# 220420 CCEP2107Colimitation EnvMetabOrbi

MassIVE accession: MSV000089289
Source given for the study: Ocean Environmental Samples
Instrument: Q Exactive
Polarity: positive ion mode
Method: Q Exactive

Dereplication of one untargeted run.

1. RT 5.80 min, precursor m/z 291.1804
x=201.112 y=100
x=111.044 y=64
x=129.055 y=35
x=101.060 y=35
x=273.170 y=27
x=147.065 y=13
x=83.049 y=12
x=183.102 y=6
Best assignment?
C14H27O6+; most likely C14H26O6 as [M+H]+. No structure assigned. Class: Fatty Acyls.
Peaks: 83.049 C5H7O+; 101.060 C5H9O2+; 111.044 C6H7O2+; 129.055 C6H9O3+; 147.065 C6H11O4+; 201.112 C10H17O4+ (C4H10O2 lost); 273.170 C14H25O5+ (H2O lost)
Chance of each structure for C14H26O6 [M+H]+: AA-BD2 linear, O=C(CCCCC(=O)OCCCCO)OCCCCO: 0.12; bis(3-hydroxybutyl) hexanedioate, CC(O)CCOC(=O)CCCCC(=O)OCCC(C)O: 0.06; bis(3-hydroxy-2-methylpropyl) hexanedioate, CC(CO)COC(=O)CCCCC(=O)OCC(C)CO: 0.03; something else: 0.79

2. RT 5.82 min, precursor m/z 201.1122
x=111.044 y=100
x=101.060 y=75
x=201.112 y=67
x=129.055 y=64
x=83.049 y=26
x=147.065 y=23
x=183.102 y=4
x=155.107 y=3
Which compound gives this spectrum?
Ion formula C10H17O4+; adduct and structure open.
Peaks: 83.049 C5H7O+; 101.060 C5H9O2+; 111.044 C6H7O2+ (C4H10O2 lost); 129.055 C6H9O3+ (C4H8O lost); 147.065 C6H11O4+ (C4H6 lost); 201.112 C10H17O4+ (precursor)

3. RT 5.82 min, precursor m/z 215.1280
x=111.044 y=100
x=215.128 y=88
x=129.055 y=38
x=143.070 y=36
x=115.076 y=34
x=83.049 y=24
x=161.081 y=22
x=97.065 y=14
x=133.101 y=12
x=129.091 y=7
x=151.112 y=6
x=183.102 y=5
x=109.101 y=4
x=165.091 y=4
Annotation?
Ion formula C11H19O4+; adduct and structure open.
Peaks: 83.049 C5H7O+; 97.065 C6H9O+; 109.101 C8H13+; 111.044 C6H7O2+; 115.076 C6H11O2+; 129.055 C6H9O3+ (C5H10O lost); 129.091 C7H13O2+ (C4H6O2 lost); 133.101 C10H13+ (CH6O4 lost); 143.070 C7H11O3+ (C4H8O lost); 151.112 C10H15O+ (CH2O2 + H2O lost); 161.081 C7H13O4+ (C4H6 lost); 183.102 C10H15O3+ (CH4O lost); 215.128 C11H19O4+ (precursor)

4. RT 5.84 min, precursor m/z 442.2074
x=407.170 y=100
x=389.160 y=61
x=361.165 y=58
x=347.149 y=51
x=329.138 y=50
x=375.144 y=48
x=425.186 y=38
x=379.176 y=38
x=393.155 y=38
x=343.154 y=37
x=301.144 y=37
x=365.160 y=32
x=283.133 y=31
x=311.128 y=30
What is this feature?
C21H32NO9+; most likely C21H28O9 as [M+NH4]+. No structure assigned.
Peaks: 283.133 C18H19O3+; 301.144 C18H21O4+; 311.128 C19H19O4+; 329.138 C19H21O5+; 343.154 C20H23O5+ (CH9NO4 lost); 347.149 C19H23O6+ (C2H9NO3 lost); 361.165 C20H25O6+ (CH7NO3 lost); 365.160 C19H25O7+ (C2H7NO2 lost); 375.144 C20H23O7+ (CH9NO2 lost); 379.176 C20H27O7+ (CH5NO2 lost); 389.160 C21H25O7+ (2 H2O + NH3 lost); 393.155 C20H25O8+ (CH7NO lost); 407.170 C21H27O8+ (H2O + NH3 lost)

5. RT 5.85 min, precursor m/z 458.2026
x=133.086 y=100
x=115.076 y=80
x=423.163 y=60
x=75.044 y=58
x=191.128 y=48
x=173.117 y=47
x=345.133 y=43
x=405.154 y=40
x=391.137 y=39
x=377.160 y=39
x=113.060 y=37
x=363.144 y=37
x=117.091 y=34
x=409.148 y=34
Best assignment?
C21H32NO10+; most likely C21H28O10 as [M+NH4]+. No structure assigned.
Peaks: 75.044 C3H7O2+; 113.060 C6H9O2+; 115.076 C6H11O2+; 117.091 C6H13O2+; 133.086 C6H13O3+; 173.117 C9H17O3+; 191.128 C9H19O4+; 345.133 C19H21O6+; 363.144 C19H23O7+ (C2H9NO3 lost); 377.160 C20H25O7+ (CH7NO3 lost); 405.154 C21H25O8+ (2 H2O + NH3 lost)

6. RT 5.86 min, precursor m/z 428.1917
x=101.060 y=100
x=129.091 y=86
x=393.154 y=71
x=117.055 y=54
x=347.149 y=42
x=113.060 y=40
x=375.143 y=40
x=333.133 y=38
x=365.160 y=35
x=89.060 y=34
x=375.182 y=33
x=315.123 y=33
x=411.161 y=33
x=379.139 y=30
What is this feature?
C20H30NO9+; most likely C20H26O9 as [M+NH4]+. No structure assigned.
Peaks: 89.060 C4H9O2+; 101.060 C5H9O2+; 113.060 C6H9O2+; 117.055 C5H9O3+; 129.091 C7H13O2+; 315.123 C18H19O5+; 333.133 C18H21O6+ (C2H9NO3 lost); 347.149 C19H23O6+ (CH7NO3 lost); 365.160 C19H25O7+ (CH5NO2 lost); 375.143 C20H23O7+ (2 H2O + NH3 lost); 379.139 C19H23O8+ (CH7NO lost); 393.154 C20H25O8+ (H2O + NH3 lost)

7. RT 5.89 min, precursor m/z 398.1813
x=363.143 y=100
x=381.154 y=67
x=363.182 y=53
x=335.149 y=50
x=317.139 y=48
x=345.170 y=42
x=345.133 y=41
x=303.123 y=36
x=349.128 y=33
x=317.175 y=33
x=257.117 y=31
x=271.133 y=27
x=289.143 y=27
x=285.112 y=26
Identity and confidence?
C19H28NO8+; most likely C19H24O8 as [M+NH4]+. No structure assigned.
Peaks: 257.117 C16H17O3+; 271.133 C17H19O3+; 285.112 C17H17O4+; 289.143 C17H21O4+; 303.123 C17H19O5+ (C2H9NO3 lost); 317.139 C18H21O5+ (CH7NO3 lost); 335.149 C18H23O6+ (CH5NO2 lost); 345.133 C19H21O6+ (2 H2O + NH3 lost); 349.128 C18H21O7+ (CH7NO lost); 363.143 C19H23O7+ (H2O + NH3 lost); 381.154 C19H25O8+ (NH3 lost)

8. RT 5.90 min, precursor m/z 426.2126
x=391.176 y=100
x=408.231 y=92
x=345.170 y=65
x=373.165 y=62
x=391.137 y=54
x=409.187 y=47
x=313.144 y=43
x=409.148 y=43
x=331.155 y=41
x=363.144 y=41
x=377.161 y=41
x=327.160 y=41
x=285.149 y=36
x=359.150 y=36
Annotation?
Ion formula C21H32NO8+; adduct and structure open.
Peaks: 285.149 C18H21O3+; 313.144 C19H21O4+; 327.160 C20H23O4+ (CH9NO4 lost); 331.155 C19H23O5+ (C2H9NO3 lost); 345.170 C20H25O5+ (CH7NO3 lost); 359.150 C20H23O6+ (CH9NO2 lost); 363.144 C19H23O7+ (C2H9NO lost); 373.165 C21H25O6+ (2 H2O + NH3 lost); 377.161 C20H25O7+ (CH7NO lost); 391.176 C21H27O7+ (H2O + NH3 lost); 409.187 C21H29O8+ (NH3 lost)

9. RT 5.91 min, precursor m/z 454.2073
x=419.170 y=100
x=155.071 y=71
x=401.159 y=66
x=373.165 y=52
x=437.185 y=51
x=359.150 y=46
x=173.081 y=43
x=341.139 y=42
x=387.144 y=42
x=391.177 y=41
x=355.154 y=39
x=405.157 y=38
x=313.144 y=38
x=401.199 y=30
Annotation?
C22H32NO9+; most likely C22H28O9 as [M+NH4]+. No structure assigned. Class: Prenol lipids.
Peaks: 155.071 C8H11O3+; 173.081 C8H13O4+; 313.144 C19H21O4+; 341.139 C20H21O5+; 355.154 C21H23O5+ (CH9NO4 lost); 359.150 C20H23O6+ (C2H9NO3 lost); 373.165 C21H25O6+ (CH7NO3 lost); 387.144 C21H23O7+ (CH9NO2 lost); 401.159 C22H25O7+ (2 H2O + NH3 lost); 419.170 C22H27O8+ (H2O + NH3 lost)

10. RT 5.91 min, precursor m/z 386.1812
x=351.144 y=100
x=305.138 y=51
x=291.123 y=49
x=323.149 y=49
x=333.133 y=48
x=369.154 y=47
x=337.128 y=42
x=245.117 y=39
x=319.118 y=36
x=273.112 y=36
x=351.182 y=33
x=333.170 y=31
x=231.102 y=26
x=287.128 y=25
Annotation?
C18H28NO8+; most likely C18H24O8 as [M+NH4]+. No structure assigned.
Peaks: 245.117 C15H17O3+; 273.112 C16H17O4+; 287.128 C17H19O4+ (CH9NO4 lost); 291.123 C16H19O5+ (C2H9NO3 lost); 305.138 C17H21O5+ (CH7NO3 lost); 319.118 C17H19O6+ (CH9NO2 lost); 323.149 C17H23O6+ (CH5NO2 lost); 333.133 C18H21O6+ (2 H2O + NH3 lost); 337.128 C17H21O7+ (CH7NO lost); 351.144 C18H23O7+ (H2O + NH3 lost); 369.154 C18H25O8+ (NH3 lost)

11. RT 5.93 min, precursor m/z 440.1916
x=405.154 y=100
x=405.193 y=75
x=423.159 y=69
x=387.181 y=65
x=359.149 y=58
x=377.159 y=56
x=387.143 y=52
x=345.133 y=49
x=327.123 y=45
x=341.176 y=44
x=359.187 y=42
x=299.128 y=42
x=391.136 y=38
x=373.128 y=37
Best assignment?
C21H30NO9+; most likely C21H26O9 as [M+NH4]+. No structure assigned.
Peaks: 299.128 C18H19O4+; 327.123 C19H19O5+; 345.133 C19H21O6+ (C2H9NO3 lost); 359.149 C20H23O6+ (CH7NO3 lost); 373.128 C20H21O7+ (CH9NO2 lost); 377.159 C20H25O7+ (CH5NO2 lost); 405.154 C21H25O8+ (H2O + NH3 lost)

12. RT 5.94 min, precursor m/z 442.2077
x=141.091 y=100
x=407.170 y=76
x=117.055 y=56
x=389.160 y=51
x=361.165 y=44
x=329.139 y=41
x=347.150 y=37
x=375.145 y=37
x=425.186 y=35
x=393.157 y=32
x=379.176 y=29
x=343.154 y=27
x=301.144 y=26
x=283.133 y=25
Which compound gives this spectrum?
C21H32NO9+; most likely C21H28O9 as [M+NH4]+. No structure assigned.
Peaks: 117.055 C5H9O3+; 141.091 C8H13O2+; 283.133 C18H19O3+; 301.144 C18H21O4+; 329.139 C19H21O5+; 343.154 C20H23O5+ (CH9NO4 lost); 347.150 C19H23O6+ (C2H9NO3 lost); 361.165 C20H25O6+ (CH7NO3 lost); 375.145 C20H23O7+ (CH9NO2 lost); 379.176 C20H27O7+ (CH5NO2 lost); 389.160 C21H25O7+ (2 H2O + NH3 lost); 407.170 C21H27O8+ (H2O + NH3 lost)
